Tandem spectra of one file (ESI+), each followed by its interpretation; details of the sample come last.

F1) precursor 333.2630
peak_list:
- [86.099, 128]
- [95.085, 150, "C7H11+"]
- [109.102, 180]
- [113.095, 90, "C7H13O+"]
- [135.119, 88]
- [137.127, 88]
- [159.118, 95]
- [166.125, 105]
- [181.043, 145]
- [197.108, 113]
- [209.155, 98]
- [243.206, 95]
- [261.221, 153, "C18H29O+"]
- [279.230, 999, "C18H31O2+"]
- [280.235, 203]
- [297.248, 240]
- [311.066, 98]
- [321.169, 103]
Assignment: Composition C18H37O5+; not identified further. Likely class: Fatty Acyls. (p = 0.97). It comes off at 187 s.

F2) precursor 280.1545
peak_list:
- [108.045, 144]
- [109.024, 63]
- [110.059, 108, "C6H8NO+"]
- [111.065, 53]
- [121.065, 63, "C8H9O+"]
- [131.084, 48]
- [136.039, 403, "C7H6NO2+"]
- [145.048, 55]
- [149.095, 43, "C10H13O+"]
- [164.119, 56, "C11H16O+•"]
- [166.080, 126]
- [167.083, 60]
- [186.055, 61]
- [234.098, 56]
- [261.123, 50]
- [262.143, 207, "C15H20NO3+"]
- [278.259, 71]
- [280.154, 999, "C15H22NO4+ (precursor)"]
Assignment: Composition C15H22NO4+; not identified further. Likely class: Benzene and substituted derivatives. (p = 0.96). It comes off at 221 s.

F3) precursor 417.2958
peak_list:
- [83.087, 180]
- [106.050, 734, "C3H8NO3+"]
- [121.105, 89]
- [133.063, 230]
- [145.060, 734, "C5H9N2O3+"]
- [146.066, 82]
- [163.071, 288, "C5H11N2O4+"]
- [177.159, 142, "C8H21N2O2+"]
- [217.197, 97]
- [237.222, 357, "C16H29O+"]
- [266.246, 302, "C17H32NO+"]
- [284.263, 200]
- [312.252, 999, "C18H34NO3+"]
- [313.257, 184]
- [381.285, 156]
- [399.287, 772]
- [400.290, 144]
- [415.268, 130]
Assignment: Ion C21H41N2O6+, likely [M+H]+ of C21H40N2O6; structure open. (p = 0.94). It comes off at 248 s.
Candidates for C21H40N2O6 [M+H]+, with the chance of each: 0.13 CCCCCCCCCCCCCC(O)CC(=O)NCC(=O)NC(CO)C(=O)O (in silico); 0.05 CC(C)CCCCCCCCCCC(O)CC(=O)NCC(=O)NC(CO)C(=O)O (in silico); 0.82 something else

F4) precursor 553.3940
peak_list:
- [89.060, 50, "C4H9O2+"]
- [133.085, 63, "C6H13O3+"]
- [177.111, 33]
- [227.200, 999, "C14H27O2+"]
- [228.203, 139]
- [551.319, 35]
Assignment: Ion C28H57O10+, likely [M+H]+ of C28H56O10; structure open. (p = 0.99). It comes off at 270 s.
Candidates for C28H56O10 [M+H]+, with the chance of each: 0.46 CCCCCCCCCCCC(=O)OCCOCCOCCOCCOCCOCCOCCOCCO; 0.54 something else

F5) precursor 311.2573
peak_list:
- [79.056, 146]
- [81.070, 875, "C6H9+"]
- [83.086, 323, "C6H11+"]
- [91.053, 51, "C7H7+"]
- [93.069, 222, "C7H9+"]
- [95.085, 999, "C7H11+"]
- [96.088, 79]
- [97.101, 141, "C7H13+"]
- [107.084, 132]
- [109.102, 242, "C8H13+"]
- [121.101, 66, "C9H13+"]
- [122.105, 70]
- [123.117, 101, "C9H15+"]
- [135.116, 152, "C10H15+"]
- [137.126, 56]
- [233.226, 222, "C17H29+"]
- [251.233, 71]
- [252.239, 62]
Assignment: Composition C19H35O3+; not identified further. Likely class: Fatty Acyls. (p = 1.00). It comes off at 301 s.

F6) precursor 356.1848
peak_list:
- [119.085, 17, "C9H11+"]
- [150.091, 12, "C9H12NO+"]
- [152.033, 20, "C7H6NO3+"]
- [168.080, 12, "C12H10N+"]
- [197.082, 12]
- [198.089, 11]
- [210.089, 11]
- [254.121, 18]
- [270.114, 32]
- [280.134, 13, "C18H18NO2+"]
- [282.112, 54, "C17H16NO3+"]
- [283.123, 19]
- [288.121, 11, "C16H18NO4+"]
- [300.125, 44]
- [310.180, 39, "C20H24NO2+"]
- [338.174, 142, "C21H24NO3+"]
- [339.180, 24]
- [356.185, 999, "C21H26NO4+ (precursor)"]
Assignment: Composition C21H26NO4+; not identified further. (p = 1.00). It comes off at 319 s.

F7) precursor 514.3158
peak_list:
- [104.049, 39, "C7H6N+"]
- [132.044, 167, "C8H6NO+"]
- [134.060, 120, "C8H8NO+"]
- [144.056, 30]
- [160.039, 208, "C9H6NO2+"]
- [161.047, 34]
- [178.049, 380, "C9H8NO3+"]
- [196.060, 54, "C9H10NO4+"]
- [238.071, 127, "C11H12NO5+"]
- [242.115, 33, "C15H16NO2+"]
- [354.241, 71, "C23H32NO2+"]
- [355.243, 28]
- [372.252, 240, "C23H34NO3+"]
- [373.255, 48]
- [394.274, 44, "C26H36NO2+"]
- [412.283, 63, "C26H38NO3+"]
- [454.292, 74, "C28H40NO4+"]
- [514.315, 999, "C30H44NO6+ (precursor)"]
Assignment: Composition C30H44NO6+; not identified further. (p = 0.98). It comes off at 346 s.

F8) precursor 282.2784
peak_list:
- [83.086, 185, "C6H11+"]
- [95.087, 72]
- [97.102, 57]
- [100.078, 48]
- [107.086, 59, "C8H11+"]
- [114.091, 54, "C6H12NO+"]
- [121.101, 48, "C9H13+"]
- [128.107, 164, "C7H14NO+"]
- [139.113, 53]
- [156.140, 75]
- [163.151, 58]
- [165.163, 89, "C12H21+"]
- [170.152, 60]
- [177.165, 47]
- [191.180, 75]
- [247.240, 198, "C18H31+"]
- [265.253, 303, "C18H33O+"]
- [282.279, 999, "C18H36NO+ (precursor)"]
Assignment: [M+H]+ of FA 18:1 amide, C18H35NO. (p = 0.95). It comes off at 362 s.

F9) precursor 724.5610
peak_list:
- [171.138, 944, "C10H19O2+"]
- [172.141, 124]
- [199.167, 42]
- [227.200, 56, "C14H27O2+"]
- [255.231, 999, "C16H31O2+"]
- [256.235, 160]
- [303.216, 38]
- [309.270, 25]
- [339.325, 41, "C22H43O2+"]
- [541.428, 25]
- [585.397, 49]
- [601.449, 27]
- [663.492, 32]
- [721.482, 102]
- [722.490, 35]
- [724.558, 493, "C38H78NO11+ (precursor)"]
Assignment: Ion C38H78NO11+, likely [M+NH4]+ of C38H74O11; structure open. Likely class: Glycerolipids. (p = 0.94). It comes off at 418 s.
Candidates for C38H74O11 [M+NH4]+, with the chance of each: 0.18 CCCCCCCCCCCCCC(=O)OCCOCCOCCOCCOCCOCCOCCOCCOC(=O)CCCCCCC (in silico); 0.04 CCCCCCCCCCCC(=O)OCCOCCOCCOCCOCCOCCOCCOCCOC(=O)CCCCCCCCC; 0.78 something else

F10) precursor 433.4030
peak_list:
- [81.069, 19, "C6H9+"]
- [85.028, 148, "C4H5O2+"]
- [86.033, 15]
- [95.049, 21, "C6H7O+"]
- [97.100, 28, "C7H13+"]
- [98.984, 30]
- [123.043, 16, "C7H7O2+"]
- [151.143, 16]
- [165.089, 21]
- [197.153, 21, "C12H21O2+"]
- [237.146, 15]
- [331.333, 27, "C24H43+"]
- [337.129, 18]
- [388.398, 16]
- [391.686, 16]
- [431.252, 22]
- [431.294, 18]
- [433.404, 999, "C29H53O2+ (precursor)"]
Assignment: Composition C29H53O2+; not identified further. (p = 0.92). It comes off at 572 s.

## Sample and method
Sample origin: Homo sapiens
Instrument: maXis
Material: feces (swab extract)
Extract: 90% ethanol
Title: AMG 500 09202016
Tags: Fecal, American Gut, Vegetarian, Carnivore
